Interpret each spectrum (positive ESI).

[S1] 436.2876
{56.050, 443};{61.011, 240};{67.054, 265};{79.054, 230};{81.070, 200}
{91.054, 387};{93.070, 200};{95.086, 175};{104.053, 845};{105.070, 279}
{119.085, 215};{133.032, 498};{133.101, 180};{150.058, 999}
Ion C25H42NO3S+, likely [M+H]+ of C25H41NO3S; structure open. Class: Carboxylic acids and derivatives. Estimated probability 0.97. RT 8.3 min.
Peaks: 56.050 C3H6N+; 61.011 C2H5S+; 67.054 C5H7+; 79.054 C6H7+; 81.070 C6H9+; 91.054 C7H7+; 93.070 C7H9+; 95.086 C7H11+; 104.053 C4H10NS+; 105.070 C8H9+; 119.085 C9H11+; 133.032 C5H9O2S+; 133.101 C10H13+; 150.058 C5H12NO2S+

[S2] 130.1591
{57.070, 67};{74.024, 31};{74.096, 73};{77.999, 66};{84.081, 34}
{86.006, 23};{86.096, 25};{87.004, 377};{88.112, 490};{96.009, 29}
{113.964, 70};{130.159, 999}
The ion is C8H20N+. Estimated probability 1.00. RT 8.3 min.
Peaks: 57.070 C4H9+; 74.096 C4H12N+; 86.096 C5H12N+; 88.112 C5H14N+; 130.159 C8H20N+ (precursor)

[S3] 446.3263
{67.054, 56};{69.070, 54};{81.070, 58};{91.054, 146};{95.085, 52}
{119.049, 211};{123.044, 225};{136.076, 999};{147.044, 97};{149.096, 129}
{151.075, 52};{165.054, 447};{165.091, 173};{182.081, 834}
The ion is C27H44NO4+. Estimated probability 1.00. RT 8.3 min.
Peaks: 67.054 C5H7+; 69.070 C5H9+; 81.070 C6H9+; 91.054 C7H7+; 95.085 C7H11+; 119.049 C8H7O+; 123.044 C7H7O2+; 136.076 C8H10NO+; 147.044 C9H7O2+; 149.096 C10H13O+; 151.075 C9H11O2+; 165.054 C9H9O3+; 165.091 C10H13O2+; 182.081 C9H12NO3+

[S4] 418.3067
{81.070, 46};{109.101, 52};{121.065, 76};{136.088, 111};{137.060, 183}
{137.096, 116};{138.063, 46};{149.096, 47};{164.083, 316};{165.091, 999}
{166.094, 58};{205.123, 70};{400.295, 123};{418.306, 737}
Formula C24H39N3O3 ([M+H]+), rings plus double bonds: 7. No structure assigned. RT 8.3 min.
Peaks: 81.070 C6H9+; 109.101 C8H13+; 121.065 C8H9O+; 136.088 C9H12O+•; 137.060 C8H9O2+; 137.096 C9H13O+; 149.096 C10H13O+; 164.083 C10H12O2+•; 165.091 C10H13O2+; 205.123 C13H17O2+; 400.295 C24H38N3O2+; 418.306 C24H40N3O3+ (precursor)

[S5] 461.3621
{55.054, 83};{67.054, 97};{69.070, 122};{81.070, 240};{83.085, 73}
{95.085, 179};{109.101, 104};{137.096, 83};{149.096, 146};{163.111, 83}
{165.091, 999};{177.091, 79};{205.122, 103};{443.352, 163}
The ion is C29H49O4+. Estimated probability 1.00. RT 8.3 min.
Peaks: 55.054 C4H7+; 67.054 C5H7+; 69.070 C5H9+; 81.070 C6H9+; 83.085 C6H11+; 95.085 C7H11+; 109.101 C8H13+; 137.096 C9H13O+; 149.096 C10H13O+; 163.111 C11H15O+; 165.091 C10H13O2+; 177.091 C11H13O2+; 205.122 C13H17O2+; 443.352 C29H47O3+

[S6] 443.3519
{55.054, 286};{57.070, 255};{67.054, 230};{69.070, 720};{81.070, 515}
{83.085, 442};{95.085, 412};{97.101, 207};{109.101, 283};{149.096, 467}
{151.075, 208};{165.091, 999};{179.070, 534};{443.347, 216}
The ion is best explained as C29H47O3+. RT 8.4 min.
Peaks: 55.054 C4H7+; 57.070 C4H9+; 67.054 C5H7+; 69.070 C5H9+; 81.070 C6H9+; 83.085 C6H11+; 95.085 C7H11+; 97.101 C7H13+; 109.101 C8H13+; 149.096 C10H13O+; 151.075 C9H11O2+; 165.091 C10H13O2+; 179.070 C10H11O3+; 443.347 C29H47O3+ (precursor)

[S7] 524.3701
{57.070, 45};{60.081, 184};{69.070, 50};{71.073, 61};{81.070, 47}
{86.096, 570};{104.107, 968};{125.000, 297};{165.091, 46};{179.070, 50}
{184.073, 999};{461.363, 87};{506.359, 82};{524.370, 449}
LPC 18:0, C26H54NO7P, [M+H]+; lysophosphatidylcholine by its class-specific fragments. Branching and the place of the chain on the backbone are not determined. RT 8.4 min.
Peaks: 57.070 C4H9+; 60.081 C3H10N+; 69.070 C5H9+; 81.070 C6H9+; 86.096 C5H12N+; 104.107 C5H14NO+; 125.000 C2H6O4P+; 165.091 C10H13O2+; 179.070 C10H11O3+; 184.073 C5H15NO4P+; 506.359 C26H53NO6P+; 524.370 C26H55NO7P+ (precursor)

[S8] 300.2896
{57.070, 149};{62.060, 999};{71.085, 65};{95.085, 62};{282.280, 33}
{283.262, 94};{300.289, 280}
Level 2: Palmitoylethanolamide | C18H37NO2 | [M+H]+ | CCCCCCCCCCCCCCCC(=O)NCCO Chain, branch and double-bond positions are not determined. RT 8.3 min.
Peaks: 57.070 C4H9+; 62.060 C2H8NO+; 71.085 C5H11+; 95.085 C7H11+; 282.280 C18H36NO+; 283.262 C18H35O2+; 300.289 C18H38NO2+ (precursor)

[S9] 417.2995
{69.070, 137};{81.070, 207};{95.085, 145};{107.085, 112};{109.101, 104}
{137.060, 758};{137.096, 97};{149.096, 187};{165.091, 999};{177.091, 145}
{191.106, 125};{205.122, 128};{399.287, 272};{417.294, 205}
Tentative composition C26H41O4+. Estimated probability 0.76. RT 8.3 min.
Peaks: 69.070 C5H9+; 81.070 C6H9+; 95.085 C7H11+; 107.085 C8H11+; 109.101 C8H13+; 137.060 C8H9O2+; 137.096 C9H13O+; 149.096 C10H13O+; 165.091 C10H13O2+; 177.091 C11H13O2+; 191.106 C12H15O2+; 205.122 C13H17O2+

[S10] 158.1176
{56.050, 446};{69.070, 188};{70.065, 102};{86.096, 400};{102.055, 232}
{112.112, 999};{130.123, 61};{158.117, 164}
Ion C8H16NO2+, likely [M+H]+ of C8H15NO2; structure open. Estimated probability 0.87. RT 8.3 min.
Peaks: 56.050 C3H6N+; 69.070 C5H9+; 70.065 C4H8N+; 86.096 C5H12N+; 102.055 C4H8NO2+; 112.112 C7H14N+; 130.123 C7H16NO+; 158.117 C8H16NO2+ (precursor)
Structure candidates for C8H15NO2 [M+H]+, most likely first: 13% 2-(ethenylamino)-4-methylpentanoic acid, C=CNC(CC(C)C)C(=O)O; 4% 2-methyl-4-(2-methylpropyl)-1,3-oxazolidin-5-one, CC(C)CC1NC(C)OC1=O; 83% none of these

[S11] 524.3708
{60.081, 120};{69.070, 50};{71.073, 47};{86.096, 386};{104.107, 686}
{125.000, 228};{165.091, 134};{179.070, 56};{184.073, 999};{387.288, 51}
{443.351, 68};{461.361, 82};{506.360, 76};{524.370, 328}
Level 3: LPC 18:0 | C26H54NO7P | [M+H]+. The spectrum gives chain length, not branching or attachment site. RT 8.3 min.
Peaks: 60.081 C3H10N+; 69.070 C5H9+; 86.096 C5H12N+; 104.107 C5H14NO+; 125.000 C2H6O4P+; 165.091 C10H13O2+; 179.070 C10H11O3+; 184.073 C5H15NO4P+; 387.288 C25H39O3+; 506.360 C26H53NO6P+; 524.370 C26H55NO7P+ (precursor)

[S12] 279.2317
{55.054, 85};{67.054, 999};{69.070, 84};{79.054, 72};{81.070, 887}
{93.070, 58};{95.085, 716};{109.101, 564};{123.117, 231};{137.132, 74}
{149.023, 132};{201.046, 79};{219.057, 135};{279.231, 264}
The ion is C18H31O2+. Estimated probability 1.00. RT 8.3 min.
Peaks: 55.054 C4H7+; 67.054 C5H7+; 69.070 C5H9+; 79.054 C6H7+; 81.070 C6H9+; 93.070 C7H9+; 95.085 C7H11+; 109.101 C8H13+; 123.117 C9H15+; 137.132 C10H17+; 279.231 C18H31O2+ (precursor)

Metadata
Species: Mus musculus
MS platform: Q Exactive
Title: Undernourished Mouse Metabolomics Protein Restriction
